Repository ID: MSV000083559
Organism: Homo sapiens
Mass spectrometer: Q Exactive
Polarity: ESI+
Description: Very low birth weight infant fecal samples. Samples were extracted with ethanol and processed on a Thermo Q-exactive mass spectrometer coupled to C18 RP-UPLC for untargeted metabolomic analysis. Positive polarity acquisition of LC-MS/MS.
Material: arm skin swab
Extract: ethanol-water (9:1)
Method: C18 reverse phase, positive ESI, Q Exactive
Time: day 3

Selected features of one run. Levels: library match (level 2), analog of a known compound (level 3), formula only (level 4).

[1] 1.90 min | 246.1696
81.0702 (10, C6H9+), 83.0493 (6, C5H7O+), 83.0857 (51, C6H11+), 93.0699 (12, C7H9+), 95.0495 (7, C6H7O+), 95.0856 (14, C7H11+), 99.0440 (37, C5H7O2+), 107.0855 (9, C8H11+), 109.0649 (45, C7H9O+), 111.0803 (8, C7H11O+), 119.0857 (17, C9H11+), 121.1013 (7, C9H13+), 123.0804 (24, C8H11O+), 124.0870 (42), 125.0601 (7, C7H9O2+), 125.0961 (22, C8H13O+), 127.0754 (15, C7H11O2+), 129.0549 (10, C6H9O3+), 133.1012 (12, C10H13+), 135.0805 (11, C9H11O+), 137.0962 (11, C9H13O+), 141.0912 (10, C8H13O2+), 147.0803 (11, C10H11O+ (C2H13NO3 lost)), 151.1119 (11, C10H15O+ (C2H9NO3 lost)), 153.0910 (56, C9H13O2+ (C3H11NO2 lost)), 165.0910 (36, C10H13O2+ (C2H11NO2 lost)), 167.1066 (18, C10H15O2+ (C2H9NO2 lost)), 169.0861 (26, C9H13O3+ (C3H11NO lost)), 175.1118 (12, C12H15O+ (H9NO3 lost)), 183.1016 (55, C10H15O3+ (C2H9NO lost)), 193.0858 (21), 193.1222 (39, C12H17O2+ (2 H2O + NH3 lost)), 211.0979 (26), 211.1329 (100, C12H19O3+ (H2O + NH3 lost)), 212.1363 (13), 229.1066 (29)
ID: C12H24NO4+; most likely C12H20O4 as [M+NH4]+. No structure assigned.
Chance of each structure for C12H20O4 [M+NH4]+: CC(=O)CCC(=O)CCCCCCC(=O)O (in silico), p=0.06 | 3-(5,6-dihydroxyheptyl)-4-methyl-2H-furan-5-one, CC1=C(CCCCC(O)C(C)O)COC1=O, p=0.04 | not listed, p=0.90

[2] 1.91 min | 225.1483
69.0338 (21, C4H5O+), 71.0494 (27, C4H7O+), 83.0492 (18, C5H7O+), 85.0648 (18, C5H9O+), 93.0699 (22, C7H9+), 95.0491 (29, C6H7O+), 95.0856 (23, C7H11+), 97.0648 (41, C6H9O+), 97.1012 (25, C7H13+), 99.0441 (97, C5H7O2+), 105.0698 (22, C8H9+), 107.0856 (36, C8H11+), 109.0648 (42, C7H9O+), 119.0855 (54, C9H11+), 121.1012 (67, C9H13+), 123.0804 (100, C8H11O+), 125.0597 (42, C7H9O2+), 125.0961 (35, C8H13O+), 137.0961 (21, C9H13O+ (C4H8O2 lost)), 139.0753 (77, C8H11O2+ (C5H10O lost)), 143.1067 (39, C8H15O2+ (C5H6O lost)), 147.0805 (29, C10H11O+ (C3H10O2 lost)), 147.1169 (20, C11H15+ (C2H6O3 lost)), 149.0962 (71, C10H13O+ (C3H8O2 lost)), 161.0962 (36, C11H13O+ (C2H8O2 lost)), 161.1325 (52, C12H17+ (CH2O2 + H2O lost)), 165.0911 (35, C10H13O2+ (C3H8O lost)), 165.1274 (34, C11H17O+ (C2H4O2 lost)), 167.0703 (55, C9H11O3+ (C4H10 lost)), 167.1066 (20, C10H15O2+ (C3H6O lost)), 179.1067 (24, C11H15O2+ (C2H6O lost)), 179.1430 (31, C12H19O+ (CH2O2 lost)), 189.1271 (27, C13H17O+ (2 H2O lost)), 207.1017 (32), 207.1375 (79, C13H19O2+ (H2O lost)), 225.1486 (25, C13H21O3+ (precursor))
ID: Ion formula C13H21O3+; adduct and structure open.

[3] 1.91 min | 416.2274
81.0700 (15, C6H9+), 84.0809 (10, C5H10N+), 89.0598 (6, C4H9O2+), 99.0440 (12, C5H7O2+), 102.0914 (10, C5H12NO+), 115.0389 (9, C5H7O3+), 123.1168 (52, C9H15+), 124.1202 (5), 145.0495 (19, C6H9O4+), 159.0653 (25, C7H11O4+), 176.0915 (4, C7H14NO4+), 202.1073 (89, C9H16NO4+), 203.1109 (7), 216.1232 (100, C10H18NO4+), 217.1266 (10), 242.1386 (4, C12H20NO4+), 416.2278 (66, C20H34NO8+ (precursor))
ID: C20H34NO8+; most likely C20H33NO8 as [M+H]+. No structure assigned.

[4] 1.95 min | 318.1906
74.0967 (30), 81.0700 (24, C6H9+), 93.0699 (24, C7H9+), 95.0491 (42, C6H7O+), 95.0854 (13, C7H11+), 97.0646 (37, C6H9O+), 99.0442 (100, C5H7O2+), 101.0598 (22, C5H9O2+), 109.0647 (48, C7H9O+), 109.1014 (19, C8H13+), 111.0804 (48, C7H11O+), 113.0598 (20, C6H9O2+), 123.0810 (42, C8H11O+), 125.0599 (12, C7H9O2+), 125.0961 (21, C8H13O+), 127.0754 (28, C7H11O2+), 137.0598 (25, C8H9O2+), 137.0957 (24, C9H13O+), 139.0750 (26, C8H11O2+), 143.0704 (12, C7H11O3+), 149.0602 (37, C9H9O2+), 149.0965 (22, C10H13O+), 151.0754 (23, C9H11O2+), 155.1069 (40, C9H15O2+), 165.0547 (31, C9H9O3+), 165.0910 (27, C10H13O2+), 167.0703 (23, C9H11O3+), 183.1021 (29, C10H15O3+), 205.1225 (76, C13H17O2+), 219.1380 (33, C14H19O2+ (CH9NO4 lost)), 223.1330 (79, C13H19O3+ (C2H9NO3 lost)), 237.1478 (70, C14H21O3+ (CH7NO3 lost)), 247.1327 (31, C15H19O3+ (H9NO3 lost)), 255.1588 (23, C14H23O4+ (CH5NO2 lost)), 265.1434 (92, C15H21O4+ (2 H2O + NH3 lost)), 283.1524 (81, C15H23O5+ (H2O + NH3 lost))
ID: Ion formula C15H28NO6+; adduct and structure open.

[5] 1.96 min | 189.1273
69.0339 (3, C4H5O+), 83.0857 (2, C6H11+), 97.0649 (2, C6H9O+ (C7H8 lost)), 105.0698 (5, C8H9+ (C5H8O lost)), 107.0854 (2, C8H11+ (C5H6O lost)), 111.0805 (3, C7H11O+ (C6H6 lost)), 119.0856 (11, C9H11+ (C4H6O lost)), 125.0960 (3, C8H13O+ (C5H4 lost)), 131.0858 (3, C10H11+ (C3H6O lost)), 133.0648 (3, C9H9O+ (C4H8 lost)), 133.1012 (3, C10H13+ (C3H4O lost)), 143.0854 (4, C11H11+ (C2H6O lost)), 145.1012 (18, C11H13+ (C2H4O lost)), 146.1042 (2), 147.0806 (5, C10H11O+ (C3H6 lost)), 147.1169 (20, C11H15+ (C2H2O lost)), 148.1204 (3), 156.0935 (19, C12H12+•), 157.0968 (3), 158.0598 (3), 159.1169 (9, C12H15+ (CH2O lost)), 161.0956 (2, C11H13O+ (C2H4 lost)), 161.1325 (3, C12H17+ (CO lost)), 171.1168 (51, C13H15+ (H2O lost)), 172.1203 (8), 174.1038 (6, C12H14O+•), 189.1274 (100, C13H17O+ (precursor))
ID: Ion formula C13H17O+; adduct and structure open. Possibly an in-source product of 2.

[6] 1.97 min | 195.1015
55.0184 (16, C3H3O+), 56.9653 (28), 79.0544 (20, C6H7+), 81.0701 (16, C6H9+), 89.0598 (54), 93.0700 (30, C7H9+), 99.0441 (18, C5H7O2+ (C6H8O lost)), 103.0542 (18, C8H7+ (C3H8O3 lost)), 105.0700 (18, C8H9+ (C3H6O3 lost)), 107.0492 (100, C7H7O+ (C4H8O2 lost)), 107.0855 (35, C8H11+ (C3H4O3 lost)), 109.0648 (24, C7H9O+ (C4H6O2 lost)), 113.9637 (29), 119.0854 (19, C9H11+ (C2H4O3 lost)), 121.0648 (21, C8H9O+ (C3H6O2 lost)), 121.1013 (16, C9H13+ (C2H2O3 lost)), 125.0598 (15, C7H9O2+ (C4H6O lost)), 131.0854 (36, C10H11+ (CH2O2 + H2O lost)), 135.0441 (48, C8H7O2+ (C3H8O lost)), 135.0804 (49, C9H11O+ (C2H4O2 lost)), 135.1167 (31), 137.0961 (38, C9H13O+ (C2H2O2 lost)), 139.0756 (15, C8H11O2+ (C3H4O lost)), 141.0566 (26), 148.1204 (16), 149.0601 (25, C9H9O2+ (C2H6O lost)), 149.0961 (55, C10H13O+ (CH2O2 lost)), 150.0623 (27), 159.1170 (18), 163.0392 (32), 163.0754 (61, C10H11O2+ (CH4O lost)), 167.0703 (57, C9H11O3+ (C2H4 lost)), 177.0547 (64), 177.0908 (49, C11H13O2+ (H2O lost)), 177.1272 (21), 195.1022 (90, C11H15O3+ (precursor))
ID: Ion formula C11H15O3+; adduct and structure open.

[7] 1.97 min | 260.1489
57.0340 (32, C3H5O+), 71.0496 (31, C4H7O+), 79.0543 (36, C6H7+), 81.0701 (30, C6H9+), 93.0699 (38, C7H9+), 95.0491 (39, C6H7O+), 95.0856 (27, C7H11+), 97.0649 (41, C6H9O+), 99.0441 (100, C5H7O2+), 107.0855 (35, C8H11+), 109.0650 (43, C7H9O+), 111.0808 (35, C7H11O+), 117.0547 (24, C5H9O3+), 119.0859 (40, C9H11+), 121.1013 (28, C9H13+), 123.0799 (35, C8H11O+), 125.0960 (34, C8H13O+), 127.0754 (29, C7H11O2+), 139.0752 (26, C8H11O2+), 149.0962 (44, C10H13O+), 158.0603 (41, C10H8NO+), 161.0959 (47, C11H13O+ (CH9NO4 lost)), 163.1115 (36, C11H15O+ (CH7NO4 lost)), 165.0910 (63, C10H13O2+ (C2H9NO3 lost)), 167.1069 (39, C10H15O2+ (C2H7NO3 lost)), 179.1064 (64, C11H15O2+ (CH7NO3 lost)), 181.1224 (57, C11H17O2+ (CH5NO3 lost)), 183.1015 (34, C10H15O3+ (C2H7NO2 lost)), 189.0909 (42, C12H13O2+ (H9NO3 lost)), 207.1017 (89, C12H15O3+ (2 H2O + NH3 lost)), 207.1377 (55), 223.1335 (27), 225.1125 (81, C12H17O4+ (H2O + NH3 lost)), 225.1479 (45), 237.0715 (36), 243.1224 (89, C12H19O5+ (NH3 lost))
ID: Ion formula C12H22NO5+; adduct and structure open.

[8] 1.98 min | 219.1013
81.0701 (6, C6H9+), 85.0649 (13, C5H9O+), 93.0700 (7, C7H9+), 95.0492 (8, C6H7O+), 95.0855 (17, C7H11+), 99.0441 (10, C5H7O2+), 109.1012 (12), 119.0855 (32, C9H11+), 121.0285 (8, C7H5O2+ (C6H10O lost)), 121.1011 (18, C9H13+ (C4H2O3 lost)), 123.0804 (9, C8H11O+ (C5H4O2 lost)), 129.0698 (10, C10H9+ (C3H6O3 lost)), 131.0855 (23, C10H11+ (C3H4O3 lost)), 137.0961 (46, C9H13O+ (C4H2O2 lost)), 139.1116 (6), 141.0696 (10, C11H9+ (C2H6O3 lost)), 147.0806 (7, C10H11O+ (C3H4O2 lost)), 151.0755 (9, C9H11O2+ (C4H4O lost)), 155.1069 (12), 157.0648 (12, C11H9O+ (C2H6O2 lost)), 159.0805 (29, C11H11O+ (C2H4O2 lost)), 165.0911 (26, C10H13O2+ (C3H2O lost)), 167.1067 (9), 169.0646 (7, C12H9O+ (CH6O2 lost)), 174.0675 (30, C11H10O2+•), 175.0747 (10, C11H11O2+ (C2H4O lost)), 183.1016 (27), 185.1173 (32), 187.0755 (7, C12H11O2+ (CH4O lost)), 189.0909 (73, C12H13O2+ (CH2O lost)), 190.0941 (12), 191.1066 (8, C12H15O2+ (CO lost)), 201.0908 (27, C13H13O2+ (H2O lost)), 201.1118 (16), 213.0440 (8), 219.1017 (100, C13H15O3+ (precursor))
ID: Ion formula C13H15O3+; adduct and structure open.

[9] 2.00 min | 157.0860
55.0184 (6, C3H3O+), 55.0548 (52, C4H7+), 69.0702 (34, C5H9+ (C3H4O3 lost)), 83.0857 (100, C6H11+ (C2H2O3 lost)), 84.0889 (7), 87.0805 (4, C5H11O+ (C3H2O2 lost)), 93.0699 (5, C7H9+ (CH2O2 + H2O lost)), 111.0805 (8, C7H11O+ (CH2O2 lost)), 125.0025 (4)
ID: Ion formula C8H13O3+; adduct and structure open.

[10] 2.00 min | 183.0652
95.0491 (67, C6H7O+ (C3H4O3 lost)), 96.0524 (5), 123.0440 (100, C7H7O2+ (C2H4O2 lost)), 124.0474 (9), 140.0467 (25, C7H8O3+•), 155.0702 (35, C8H11O3+ (CO lost)), 183.0652 (9, C9H11O4+ (precursor))
ID: C9H11O4+; most likely C9H10O4 as [M+H]+. No structure assigned.
Chance of each structure for C9H10O4 [M+H]+: Syringaldehyde, COc1cc(C=O)cc(OC)c1O, p=0.29 | 5-hydroxy-2,4-dimethoxybenzaldehyde, COc1cc(OC)c(C=O)cc1O, p=0.03 | 4-hydroxy-2,5-dimethoxybenzaldehyde, COc1cc(C=O)c(OC)cc1O, p=0.03 | not listed, p=0.65

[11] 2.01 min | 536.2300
87.0441 (9, C4H7O2+), 89.0597 (9, C4H9O2+), 103.0390 (11, C4H7O3+), 127.0387 (5, C6H7O3+), 133.0860 (5, C6H13O3+), 163.0751 (8, C10H11O2+), 167.0703 (7, C9H11O3+), 192.0392 (9), 195.1015 (100, C11H15O3+), 196.1049 (12), 309.1298 (4)
ID: C23H38NO13+; most likely C23H34O13 as [M+NH4]+. No structure assigned.

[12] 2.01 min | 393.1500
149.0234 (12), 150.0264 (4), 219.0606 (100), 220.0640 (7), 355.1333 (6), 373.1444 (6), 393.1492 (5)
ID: Unknown.

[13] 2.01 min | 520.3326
87.0442 (8, C4H7O2+), 89.0598 (100, C4H9O2+ from *CCOCCO), 133.0859 (61, C6H13O3+ from *CCOCCOCCO), 177.1122 (16, C8H17O4+ from *CCOCCOCCOCCO), 503.3055 (5, C22H47O12+ (NH3 lost))
ID: [M+NH4]+, C22H46O12, OCCOCCOCCOCCOCCOCCOCCOCCOCCOCCOCCO, undecaethylene glycol [level 2] No standard was run, so an isomer is possible.

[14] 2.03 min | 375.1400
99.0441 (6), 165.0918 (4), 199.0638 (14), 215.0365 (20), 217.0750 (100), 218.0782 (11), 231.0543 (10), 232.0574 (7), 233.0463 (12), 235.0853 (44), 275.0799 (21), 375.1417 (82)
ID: Not annotated.

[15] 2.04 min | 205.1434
81.0700 (10, C6H9+), 95.0856 (12, C7H11+), 97.0648 (71, C6H9O+), 98.0681 (5), 123.0804 (15, C8H11O+ (C2H10O3 lost)), 141.0909 (100, C8H13O2+ (C2H8O2 lost)), 142.0944 (10)
ID: C10H21O4+; most likely C10H20O4 as [M+H]+. No structure assigned.

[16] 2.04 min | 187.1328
81.0700 (17, C6H9+), 95.0855 (20, C7H11+ (C3H8O3 lost)), 97.0648 (99, C6H9O+ (C4H10O2 lost)), 98.0681 (7), 123.0804 (21, C8H11O+ (C2H8O2 lost)), 141.0909 (100, C8H13O2+ (C2H6O lost)), 142.0944 (10)
ID: C10H19O3+; most likely C10H18O3 as [M+H]+. No structure assigned.
Chance of each structure for C10H18O3 [M+H]+: ethyl 3-(oxan-3-yl)propanoate, CCOC(=O)CCC1CCCOC1, p=0.09 | ethyl 2-(2-methyloxan-4-yl)acetate, CCOC(=O)CC1CCOC(C)C1, p=0.04 | not listed, p=0.87

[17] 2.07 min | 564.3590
87.0442 (10, C4H7O2+), 89.0598 (100, C4H9O2+ from *CCOCCO), 133.0859 (60, C6H13O3+ from *CCOCCOCCO), 177.1122 (15, C8H17O4+ from *CCOCCOCCOCCO)
ID: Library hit: dodecaethylene glycol; C24H50O13; [M+NH4]+; OCCOCCOCCOCCOCCOCCOCCOCCOCCOCCOCCOCCO.

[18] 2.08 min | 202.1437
81.0700 (7, C6H9+), 95.0854 (4, C7H11+), 107.0855 (28, C8H11+ (C2H9NO3 lost)), 109.0648 (12, C7H9O+ (C3H11NO2 lost)), 121.1011 (12, C9H13+ (CH7NO3 lost)), 137.0601 (5), 139.1117 (5, C9H15O+ (CH5NO2 lost)), 149.0962 (29, C10H13O+ (2 H2O + NH3 lost)), 167.1067 (100, C10H15O2+ (H2O + NH3 lost)), 168.1100 (13), 185.1172 (15, C10H17O3+ (NH3 lost))
ID: C10H20NO3+; most likely C10H16O3 as [M+NH4]+. No structure assigned. Class: Lactones.
Chance of each structure for C10H16O3 [M+NH4]+: CC(=O)CCCCC1CCC(=O)O1 (in silico), p=0.17 | CC(=O)CCC1CC(=O)OC1(C)C, p=0.03 | 6,6-dimethyl-5-(2-oxopropyl)oxan-2-one, CC(=O)CC1CCC(=O)OC1(C)C, p=0.03 | not listed, p=0.77
